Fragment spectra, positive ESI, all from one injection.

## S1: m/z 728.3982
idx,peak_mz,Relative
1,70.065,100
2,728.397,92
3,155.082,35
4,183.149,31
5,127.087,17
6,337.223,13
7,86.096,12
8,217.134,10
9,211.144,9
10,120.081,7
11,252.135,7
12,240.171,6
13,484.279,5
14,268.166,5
C36H54N7O9+; most likely C36H53N7O9 as [M+H]+. No structure assigned. Observed at 4.3 min.
Peak assignments: m/z 70.065 C4H8N+; m/z 86.096 C5H12N+; m/z 120.081 C8H10N+; m/z 127.087 C6H11N2O+; m/z 155.082 C7H11N2O2+; m/z 183.149 C10H19N2O+; m/z 211.144 C11H19N2O2+; m/z 217.134 C13H17N2O+; m/z 240.171 C12H22N3O2+; m/z 252.135 C12H18N3O3+; m/z 268.166 C13H22N3O3+; m/z 728.397 C36H54N7O9+ (precursor)

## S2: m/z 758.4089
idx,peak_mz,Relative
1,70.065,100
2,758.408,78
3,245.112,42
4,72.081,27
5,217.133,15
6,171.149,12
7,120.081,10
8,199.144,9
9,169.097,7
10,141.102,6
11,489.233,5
C37H56N7O10+; most likely C37H55N7O10 as [M+H]+. No structure assigned. Class: Carboxylic acids and derivatives. Observed at 4.3 min.
Peak assignments: m/z 70.065 C4H8N+; m/z 72.081 C4H10N+; m/z 120.081 C8H10N+; m/z 141.102 C7H13N2O+; m/z 169.097 C8H13N2O2+; m/z 171.149 C9H19N2O+; m/z 199.144 C10H19N2O2+; m/z 217.133 C13H17N2O+; m/z 245.112 C8H15N5O4+•; m/z 758.408 C37H56N7O10+ (precursor)
Candidates for C37H55N7O10 [M+H]+, with the chance of each: CC(NC(=O)C(NC(=O)C(N)C(C)C)C(C)C)C(=O)N1CCCC1C(=O)NC(Cc1ccccc1)C(=O)N1CCCC1C(=O)NC(CCC(=O)O)C(=O)O (in silico) 0.12; other 0.88

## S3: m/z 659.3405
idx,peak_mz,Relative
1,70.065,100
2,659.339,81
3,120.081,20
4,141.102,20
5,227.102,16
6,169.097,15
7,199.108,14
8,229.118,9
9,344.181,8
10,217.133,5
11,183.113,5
The ion is C32H47N6O9+. Observed at 4.3 min.
Peak assignments: m/z 70.065 C4H8N+; m/z 120.081 C8H10N+; m/z 141.102 C7H13N2O+; m/z 169.097 C8H13N2O2+; m/z 183.113 C9H15N2O2+; m/z 199.108 C9H15N2O3+; m/z 217.133 C13H17N2O+; m/z 227.102 C10H15N2O4+; m/z 229.118 C10H17N2O4+; m/z 344.181 C15H26N3O6+; m/z 659.339 C32H47N6O9+ (precursor)

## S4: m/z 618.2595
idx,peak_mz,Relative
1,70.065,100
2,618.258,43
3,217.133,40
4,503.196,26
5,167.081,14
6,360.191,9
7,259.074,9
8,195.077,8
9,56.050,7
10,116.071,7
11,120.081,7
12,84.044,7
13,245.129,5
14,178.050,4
C29H40N5O8S+; most likely C29H39N5O8S as [M+H]+. No structure assigned. Class: Polypeptides. Observed at 4.3 min.
Peak assignments: m/z 56.050 C3H6N+; m/z 70.065 C4H8N+; m/z 84.044 C4H6NO+; m/z 116.071 C5H10NO2+; m/z 120.081 C8H10N+; m/z 167.081 C8H11N2O2+; m/z 178.050 C9H8NO3+; m/z 195.077 C9H11N2O3+; m/z 217.133 C13H17N2O+; m/z 245.129 C14H17N2O2+; m/z 503.196 C24H31N4O6S+; m/z 618.258 C29H40N5O8S+ (precursor)
Candidates for C29H39N5O8S [M+H]+, with the chance of each: CS(=O)CCC(NC(=O)C1CCC(=O)N1)C(=O)N1CCCC1C(=O)NC(Cc1ccccc1)C(=O)N1CCCC1C(=O)O (in silico) 0.12; other 0.88

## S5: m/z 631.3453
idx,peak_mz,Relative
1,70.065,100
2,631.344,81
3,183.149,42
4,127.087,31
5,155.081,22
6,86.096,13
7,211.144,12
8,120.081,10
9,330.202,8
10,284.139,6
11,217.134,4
The ion is C31H47N6O8+. Observed at 4.4 min.
Peak assignments: m/z 70.065 C4H8N+; m/z 86.096 C5H12N+; m/z 120.081 C8H10N+; m/z 127.087 C6H11N2O+; m/z 155.081 C7H11N2O2+; m/z 183.149 C10H19N2O+; m/z 211.144 C11H19N2O2+; m/z 217.134 C13H17N2O+; m/z 284.139 C16H18N3O2+; m/z 330.202 C15H28N3O5+; m/z 631.344 C31H47N6O8+ (precursor)

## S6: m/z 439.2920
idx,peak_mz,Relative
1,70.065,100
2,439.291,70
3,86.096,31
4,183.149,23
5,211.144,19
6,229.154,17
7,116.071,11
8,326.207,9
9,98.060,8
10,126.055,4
C22H39N4O5+; most likely C22H38N4O5 as [M+H]+. No structure assigned. Observed at 4.4 min.
Peak assignments: m/z 70.065 C4H8N+; m/z 86.096 C5H12N+; m/z 98.060 C5H8NO+; m/z 116.071 C5H10NO2+; m/z 126.055 C6H8NO2+; m/z 183.149 C10H19N2O+; m/z 211.144 C11H19N2O2+; m/z 229.154 C11H21N2O3+; m/z 326.207 C16H28N3O4+; m/z 439.291 C22H39N4O5+ (precursor)
Candidates for C22H38N4O5 [M+H]+, with the chance of each: CC(C)CC(N)C(=O)N1CCCC1C(=O)N1CCCC1C(=O)NC(CC(C)C)C(=O)O 0.04; CCC(C)C(NC(=O)C1CCCN1C(=O)C1CCCN1C(=O)C(N)CC(C)C)C(=O)O (in silico) 0.04; CCC(C)C(N)C(=O)N1CCCC1C(=O)N1CCCC1C(=O)NC(C(=O)O)C(C)CC (in silico) 0.03; CCC(C)C(N)C(=O)N1CCCC1C(=O)N1CCCC1C(=O)NC(CC(C)C)C(=O)O (in silico) 0.03; other 0.86

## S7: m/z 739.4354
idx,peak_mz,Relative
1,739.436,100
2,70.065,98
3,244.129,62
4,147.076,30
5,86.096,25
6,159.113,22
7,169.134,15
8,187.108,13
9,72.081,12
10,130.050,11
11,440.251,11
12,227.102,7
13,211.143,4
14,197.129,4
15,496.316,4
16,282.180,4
C34H59N8O10+; most likely C34H58N8O10 as [M+H]+. No structure assigned. Observed at 4.3 min.
Peak assignments: m/z 70.065 C4H8N+; m/z 72.081 C4H10N+; m/z 86.096 C5H12N+; m/z 130.050 C5H8NO3+; m/z 147.076 C5H11N2O3+; m/z 159.113 C7H15N2O2+; m/z 169.134 C9H17N2O+; m/z 187.108 C8H15N2O3+; m/z 197.129 C10H17N2O2+; m/z 211.143 C11H19N2O2+; m/z 227.102 C10H15N2O4+; m/z 244.129 C10H18N3O4+; m/z 440.251 C20H34N5O6+; m/z 496.316 C29H42N3O4+; m/z 739.436 C34H59N8O10+ (precursor)

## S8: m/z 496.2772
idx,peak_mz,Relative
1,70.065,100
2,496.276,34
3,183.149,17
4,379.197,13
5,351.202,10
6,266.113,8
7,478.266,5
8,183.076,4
C23H38N5O7+; most likely C23H37N5O7 as [M+H]+. No structure assigned. Observed at 4.3 min.
Peak assignments: m/z 70.065 C4H8N+; m/z 183.076 C8H11N2O3+; m/z 183.149 C10H19N2O+; m/z 266.113 C12H16N3O4+; m/z 351.202 C17H27N4O4+; m/z 379.197 C18H27N4O5+; m/z 478.266 C23H36N5O6+; m/z 496.276 C23H38N5O7+ (precursor)
Candidates for C23H37N5O7 [M+H]+, with the chance of each: CCC(C)C(NC(=O)C1CCCN1C(=O)CNC(=O)C1CCC(=O)N1)C(=O)NC(C(=O)O)C(C)C (in silico) 0.08; CC(C)CC(NC(=O)C1CCCN1C(=O)CNC(=O)C1CCC(=O)N1)C(=O)NC(C(=O)O)C(C)C (in silico) 0.06; other 0.86

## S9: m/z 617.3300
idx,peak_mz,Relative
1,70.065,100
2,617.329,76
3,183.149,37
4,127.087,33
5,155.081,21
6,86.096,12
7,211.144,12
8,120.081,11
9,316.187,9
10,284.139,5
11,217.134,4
The ion is C30H45N6O8+. Observed at 4.3 min.
Peak assignments: m/z 70.065 C4H8N+; m/z 86.096 C5H12N+; m/z 120.081 C8H10N+; m/z 127.087 C6H11N2O+; m/z 155.081 C7H11N2O2+; m/z 183.149 C10H19N2O+; m/z 211.144 C11H19N2O2+; m/z 217.134 C13H17N2O+; m/z 284.139 C16H18N3O2+; m/z 316.187 C14H26N3O5+; m/z 617.329 C30H45N6O8+ (precursor)

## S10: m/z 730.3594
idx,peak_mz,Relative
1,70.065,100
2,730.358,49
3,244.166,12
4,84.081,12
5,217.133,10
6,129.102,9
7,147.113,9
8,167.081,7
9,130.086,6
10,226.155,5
The ion is C35H52N7O8S+. Class: Polypeptides. Observed at 4.3 min.
Peak assignments: m/z 70.065 C4H8N+; m/z 84.081 C5H10N+; m/z 129.102 C6H13N2O+; m/z 130.086 C6H12NO2+; m/z 147.113 C6H15N2O2+; m/z 167.081 C8H11N2O2+; m/z 217.133 C13H17N2O+; m/z 226.155 C11H20N3O2+; m/z 244.166 C11H22N3O3+; m/z 730.358 C35H52N7O8S+ (precursor)

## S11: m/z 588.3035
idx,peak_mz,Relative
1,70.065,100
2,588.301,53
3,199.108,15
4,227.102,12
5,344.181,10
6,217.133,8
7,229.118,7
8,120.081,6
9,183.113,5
C29H42N5O8+; most likely C29H41N5O8 as [M+H]+. No structure assigned. Class: Polypeptides. Observed at 4.3 min.
Peak assignments: m/z 70.065 C4H8N+; m/z 120.081 C8H10N+; m/z 183.113 C9H15N2O2+; m/z 199.108 C9H15N2O3+; m/z 217.133 C13H17N2O+; m/z 227.102 C10H15N2O4+; m/z 229.118 C10H17N2O4+; m/z 344.181 C15H26N3O6+; m/z 588.301 C29H42N5O8+ (precursor)
Candidates for C29H41N5O8 [M+H]+, with the chance of each: CC(C)C(NC(=O)C(CCC(=O)O)NC(=O)C1CCCN1C(=O)C(Cc1ccccc1)NC(=O)C1CCCN1)C(=O)O (in silico) 0.17; CC(C)C(NC(=O)C(CCC(=O)O)NC(=O)C1CCCN1C(=O)C1CCCN1C(=O)C(N)Cc1ccccc1)C(=O)O (in silico) 0.05; other 0.78

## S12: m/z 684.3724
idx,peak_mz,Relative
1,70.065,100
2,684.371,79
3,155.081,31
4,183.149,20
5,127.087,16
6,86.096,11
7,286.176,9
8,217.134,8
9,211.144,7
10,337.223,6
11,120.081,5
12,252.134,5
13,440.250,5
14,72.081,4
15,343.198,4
C34H50N7O8+; most likely C34H49N7O8 as [M+H]+. No structure assigned. Class: Polypeptides. Observed at 4.3 min.
Peak assignments: m/z 70.065 C4H8N+; m/z 72.081 C4H10N+; m/z 86.096 C5H12N+; m/z 120.081 C8H10N+; m/z 127.087 C6H11N2O+; m/z 155.081 C7H11N2O2+; m/z 183.149 C10H19N2O+; m/z 211.144 C11H19N2O2+; m/z 217.134 C13H17N2O+; m/z 252.134 C12H18N3O3+; m/z 286.176 C13H24N3O4+; m/z 343.198 C15H27N4O5+; m/z 440.250 C20H34N5O6+; m/z 684.371 C34H50N7O8+ (precursor)
Candidates for C34H49N7O8 [M+H]+, with the chance of each: CC(C)CC(NC(=O)C1CCCN1C(=O)CNC(=O)C1CCCN1C(=O)C(Cc1ccccc1)NC(=O)C1CCCN1)C(=O)NCC(=O)O (in silico) 0.09; CCC(C)C(NC(=O)C1CCCN1C(=O)CNC(=O)C1CCCN1C(=O)C(Cc1ccccc1)NC(=O)C1CCCN1)C(=O)NCC(=O)O (in silico) 0.06; other 0.85

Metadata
Organism: Pseudomonas aeruginosa
Instrument: Q Exactive
Study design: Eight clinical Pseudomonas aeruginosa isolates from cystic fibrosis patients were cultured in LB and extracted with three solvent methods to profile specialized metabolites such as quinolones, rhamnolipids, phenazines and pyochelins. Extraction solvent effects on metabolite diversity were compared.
Sample: material: culture; medium: Lysogeny Broth (LB); extract: methanol; strain: isolate VVP77; health: cystic fibrosis clinical isolate
Dataset: P aeruginosa specialized metabolome
Keywords: cystic fibrosis, pseudomonas
MassIVE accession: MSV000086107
